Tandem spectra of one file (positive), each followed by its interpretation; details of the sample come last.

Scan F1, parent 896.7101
strong (>30%): 184.0730 [C5H15NO4P+]
medium (5-30%): 132.0527 135.1166 [C10H15+] 141.9364 166.1397 185.0772 197.0834 286.1928 326.1069 503.8205 613.4782 [C32H70O8P+] 614.4877 [C35H69NO5P+] 704.0828
What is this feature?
[M+H]+ of PC 44:3, C52H98NO8P (rule-based lipid annotation). Eluted at 65.2 min.

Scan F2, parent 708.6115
strong (>30%): 409.3316 [C25H45O4+] 411.3470 [C25H47O4+] 435.3470 [C27H47O4+] 575.5037 [C37H67O4+]
medium (5-30%): 95.0853 [C7H11+] 97.1010 [C7H13+] 99.0803 [C6H11O+] 109.1011 [C8H13+] 121.1012 [C9H13+] 123.1168 [C9H15+] 135.1169 [C10H15+] 137.1326 [C10H17+] 149.1326 [C11H17+] 239.2370 [C16H31O+] 245.2264 [C18H29+] 263.2371 [C18H31O+] 265.2525 [C18H33O+] 603.5350 [C39H71O4+]
weak (<5%): 107.0854 [C8H11+] 163.1483 [C12H19+] 175.1482 437.3628
Which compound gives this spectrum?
Level 3: TG 40:2 | C43H78O6 | [M+NH4]+. Eluted at 65.2 min.

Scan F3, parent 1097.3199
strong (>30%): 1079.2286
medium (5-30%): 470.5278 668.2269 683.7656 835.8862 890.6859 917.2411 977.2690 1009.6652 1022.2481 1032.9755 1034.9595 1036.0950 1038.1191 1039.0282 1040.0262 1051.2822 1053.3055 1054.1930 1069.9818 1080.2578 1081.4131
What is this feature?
Unassigned. Eluted at 68.2 min.

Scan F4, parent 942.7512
strong (>30%): 91.0539 [C7H7+] 93.0695 [C7H9+] 95.0852 [C7H11+] 105.0697 [C8H9+] 107.0853 [C8H11+] 109.1009 [C8H13+] 117.0698 [C9H9+] 119.0854 [C9H11+] 121.1011 [C9H13+] 131.0854 [C10H11+] 133.1012 [C10H13+] 135.1168 [C10H15+] 145.1012 [C11H13+] 147.1168 [C11H15+] 157.1011 [C12H13+] 159.1168 [C12H15+] 171.1167 [C13H15+] 201.1637 [C15H21+] 203.1793 [C15H23+] 311.2582 [C19H35O3+] 597.4869 [C39H65O4+] 621.4878 [C41H65O4+]
What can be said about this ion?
Lipid: TG 58:11 (C61H96O6, [M+NH4]+). Sum composition; the individual chains are not resolved. Eluted at 68.5 min.

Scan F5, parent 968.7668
strong (>30%): 91.0540 [C7H7+] 93.0696 [C7H9+] 95.0853 [C7H11+] 105.0698 [C8H9+] 107.0854 [C8H11+] 109.1011 [C8H13+] 117.0698 [C9H9+] 119.0855 [C9H11+] 121.1012 [C9H13+] 129.0699 [C10H9+] 131.0856 [C10H11+] 133.1013 [C10H13+] 145.1012 [C11H13+] 147.1169 [C11H15+] 157.1012 [C12H13+] 161.1325 [C12H17+] 171.1168 [C13H15+] 203.1794 [C15H23+] 269.2266 [C20H29+] 337.2740 [C21H37O3+] 623.5043 [C41H67O4+] 647.5037 [C43H67O4+]
Annotation?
triacylglycerol; TG 60:12; C63H98O6; [M+NH4]+. Eluted at 68.6 min.

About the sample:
Species: Papio anubis
Acquired on: LTQ Orbitrap Velos (Thermo Scientific)
Study design: Study of how moderate maternal nutrient restriction causing intrauterine growth restriction affects fetal baboon cardiac tissue. Lipidomics of fetal heart tissue was done, with fetuses from control-fed or 70% diet-restricted mothers.
Material: fetal cardiac tissue
Data set: MetaboLights MTBLS426 - GNPS Sexual dimorphism in the fetal cardiac response to maternal nutrient restriction.
